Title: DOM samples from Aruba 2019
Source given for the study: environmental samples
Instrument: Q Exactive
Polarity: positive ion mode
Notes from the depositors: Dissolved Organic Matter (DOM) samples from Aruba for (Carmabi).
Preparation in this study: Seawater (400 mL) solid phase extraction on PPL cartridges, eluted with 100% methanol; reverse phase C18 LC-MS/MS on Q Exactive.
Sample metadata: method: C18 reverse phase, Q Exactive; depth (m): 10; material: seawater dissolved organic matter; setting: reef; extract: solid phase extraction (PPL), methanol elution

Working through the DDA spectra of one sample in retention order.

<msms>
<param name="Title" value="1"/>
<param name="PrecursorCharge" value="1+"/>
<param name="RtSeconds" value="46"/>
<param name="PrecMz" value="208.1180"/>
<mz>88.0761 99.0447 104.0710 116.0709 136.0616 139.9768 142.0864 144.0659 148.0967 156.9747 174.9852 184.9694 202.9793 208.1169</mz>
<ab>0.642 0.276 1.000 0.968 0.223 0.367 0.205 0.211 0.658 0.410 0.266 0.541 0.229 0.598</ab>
<annotation>"C4H10NO+" "C5H7O2+" "C4H10NO2+" "C5H10NO2+ loss of C3H8O3" "" "" "C7H12NO2+ loss of CH6O3" "C6H10NO3+ loss of C2H8O2" "C6H14NO3+ loss of C2H4O2" "" "" "" "" "C8H18NO5+ (precursor)"</annotation>
</msms>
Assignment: Ion formula C8H18NO5+; adduct and structure open.

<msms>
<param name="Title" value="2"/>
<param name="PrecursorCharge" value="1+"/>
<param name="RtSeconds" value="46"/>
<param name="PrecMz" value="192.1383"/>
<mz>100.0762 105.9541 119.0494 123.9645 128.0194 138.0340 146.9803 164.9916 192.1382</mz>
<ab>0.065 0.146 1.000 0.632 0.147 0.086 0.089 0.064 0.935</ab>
<annotation>"C5H10NO+ loss of C7H8" "" "C8H7O+ loss of C4H11N" "" "" "" "" "" "C12H18NO+ (precursor)"</annotation>
</msms>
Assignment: Ion formula C12H18NO+; adduct and structure open. Likely class: Benzene and substituted derivatives.

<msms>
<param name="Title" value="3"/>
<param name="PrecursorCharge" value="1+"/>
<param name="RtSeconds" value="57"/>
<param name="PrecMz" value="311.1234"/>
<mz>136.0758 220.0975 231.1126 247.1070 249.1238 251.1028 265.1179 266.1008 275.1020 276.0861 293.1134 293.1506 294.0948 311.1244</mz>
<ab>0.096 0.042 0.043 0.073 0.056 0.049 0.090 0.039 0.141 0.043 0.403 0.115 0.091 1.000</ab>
<annotation>"C8H10NO+" "C12H14NO3+ loss of C2H5NO3" "C13H15N2O2+ loss of CH4O4" "C13H15N2O3+ loss of CH2O2 + H2O" "C13H17N2O3+ loss of CH2O3" "C12H15N2O4+ loss of C2H4O2" "C13H17N2O4+ loss of CH2O2" "" "C14H15N2O4+ loss of 2 H2O" "C14H14NO5+ loss of H2O + NH3" "C14H17N2O5+ loss of H2O" "" "" "C14H19N2O6+ (precursor)"</annotation>
</msms>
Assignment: C14H19N2O6+; most likely C14H18N2O6 as [M+H]+. No structure assigned.

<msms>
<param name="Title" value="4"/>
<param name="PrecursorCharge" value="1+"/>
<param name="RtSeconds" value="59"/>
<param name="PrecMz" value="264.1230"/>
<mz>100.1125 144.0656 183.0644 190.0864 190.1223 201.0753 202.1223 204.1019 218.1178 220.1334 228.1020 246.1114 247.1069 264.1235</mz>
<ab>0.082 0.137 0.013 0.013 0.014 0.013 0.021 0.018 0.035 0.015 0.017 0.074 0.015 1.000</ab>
<annotation>"C6H14N+" "C6H10NO3+" "C9H11O4+ loss of C5H7N" "C11H12NO2+ loss of C3H6O2" "C12H16NO+ loss of C2H2O3" "" "C13H16NO+ loss of CH2O3" "C12H14NO2+ loss of C2H4O2" "C13H16NO2+ loss of CH2O2" "C13H18NO2+ loss of CO2" "C14H14NO2+ loss of 2 H2O" "" "" "C14H18NO4+ (precursor)"</annotation>
</msms>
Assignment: Ion formula C14H18NO4+; adduct and structure open.

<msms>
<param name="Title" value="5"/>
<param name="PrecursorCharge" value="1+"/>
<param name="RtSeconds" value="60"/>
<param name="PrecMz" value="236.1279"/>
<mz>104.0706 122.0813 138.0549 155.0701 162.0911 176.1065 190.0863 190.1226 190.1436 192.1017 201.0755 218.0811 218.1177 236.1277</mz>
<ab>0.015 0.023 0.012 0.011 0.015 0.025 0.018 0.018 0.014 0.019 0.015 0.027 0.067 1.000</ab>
<annotation>"C4H10NO2+" "C4H12NO3+" "C7H8NO2+ loss of C6H10O" "C8H11O3+ loss of C5H7N" "C10H12NO+ loss of C3H6O2" "C11H14NO+ loss of C2H4O2" "C11H12NO2+ loss of C2H6O" "C12H16NO+ loss of CH2O2" "" "C11H14NO2+ loss of C2H4O" "" "" "C13H16NO2+ loss of H2O" "C13H18NO3+ (precursor)"</annotation>
</msms>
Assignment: Ion formula C13H18NO3+; adduct and structure open.
